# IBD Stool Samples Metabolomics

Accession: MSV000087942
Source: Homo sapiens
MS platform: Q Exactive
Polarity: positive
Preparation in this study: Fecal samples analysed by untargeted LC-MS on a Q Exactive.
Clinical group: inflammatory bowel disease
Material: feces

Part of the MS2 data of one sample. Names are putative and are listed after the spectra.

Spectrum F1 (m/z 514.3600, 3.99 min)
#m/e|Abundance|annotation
131.0706|100|C6H11O3+
59.0496|89|C3H7O+
103.0755|17|C5H11O2+
117.0912|10|C6H13O2+
132.0739|6|
189.1128|4|
Spectrum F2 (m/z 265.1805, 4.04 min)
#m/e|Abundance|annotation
73.0651|100|C4H9O+
143.0707|79|C7H11O3+
85.0286|48|C4H5O2+
95.0857|39|C7H11+
169.0862|36|C9H13O3+ loss of C7H12
265.1801|35|C16H25O3+ precursor
81.0701|35|C6H9+
139.0760|31|C8H11O2+
109.1013|30|C8H13+
199.0971|30|
67.0546|29|C5H7+
99.0442|29|C5H7O2+
97.0287|25|C5H5O2+
121.1017|22|C9H13+
201.1648|20|C15H21+ loss of CH2O2 + H2O
119.0861|20|C9H11+
135.1175|19|C10H15+
153.0915|18|C9H13O2+
107.0860|17|C8H11+
71.0497|13|C4H7O+
59.0497|13|C3H7O+
167.0709|12|C9H11O3+ loss of C7H14
79.0546|12|C6H7+
141.0553|12|C7H9O3+
109.0653|12|C7H9O+
145.1018|12|C11H13+
221.1542|11|C14H21O2+ loss of C2H4O
93.0701|11|C7H9+
247.1694|11|C16H23O2+ loss of H2O
219.1754|10|C15H23O+ loss of CH2O2
113.0601|10|C6H9O2+
175.1486|10|C13H19+ loss of C3H6O3
111.0444|10|C6H7O2+
83.0858|10|C6H11+
86.0967|9|
109.0290|9|C6H5O2+
Spectrum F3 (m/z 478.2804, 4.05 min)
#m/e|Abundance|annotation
355.2271|100|C23H31O3+
81.0337|79|C5H5O+
303.1594|74|C18H23O4+
273.1851|46|C18H25O2+
171.1170|43|C13H15+
257.1538|41|C17H21O2+
197.1331|36|C15H17+
425.2324|36|C26H33O5+ loss of 2 H2O + NH3
187.1486|35|C14H19+
356.2307|28|
157.1015|28|C12H13+
337.2169|27|C23H29O2+
243.1380|25|C16H19O2+
217.0861|24|C13H13O3+
225.1277|24|C16H17O+
223.1483|24|C17H19+
119.0859|24|C9H11+
365.2117|24|C24H29O3+
123.0443|23|C7H7O2+
145.1015|23|C11H13+
203.1074|23|C13H15O2+
285.1486|23|C18H21O3+
133.0652|22|C9H9O+
325.1797|22|
239.1432|22|C17H19O+
367.1898|21|
199.1124|21|C14H15O+
349.1801|21|C23H25O3+
135.0806|20|C9H11O+
343.1905|20|C21H27O4+
213.1278|20|C15H17O+
161.1326|19|C12H17+
217.1226|19|C14H17O2+
95.0492|19|C6H7O+
147.0808|19|C10H11O+
385.2010|19|C23H29O5+ loss of C3H11NO2

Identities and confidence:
F1 (514.3600): C24H52NO10+; most likely C24H48O10 as [M+NH4]+. No structure assigned. (p = 0.98).
Possible structures for C24H48O10 [M+NH4]+ (probability): CC(O)COC(C)COC(C)COC(C)COC(C)COC(C)COC(C)COC(C)C(=O)O (in silico) (16%) | CC(O)COC(C)COC(C)COC(C)C(=O)OC(C)COC(C)COC(C)COC(C)CO (8%) | CC(O)COC(C)COC(C)COC(C)COC(C)COC(C)COC(C)COCCC(=O)O (4%) | none of these (72%)
F2 (265.1805): Ion formula probably C16H25O3+.
F3 (478.2804): C26H40NO7+; most likely C26H36O7 as [M+NH4]+. No structure assigned. (p = 0.93)
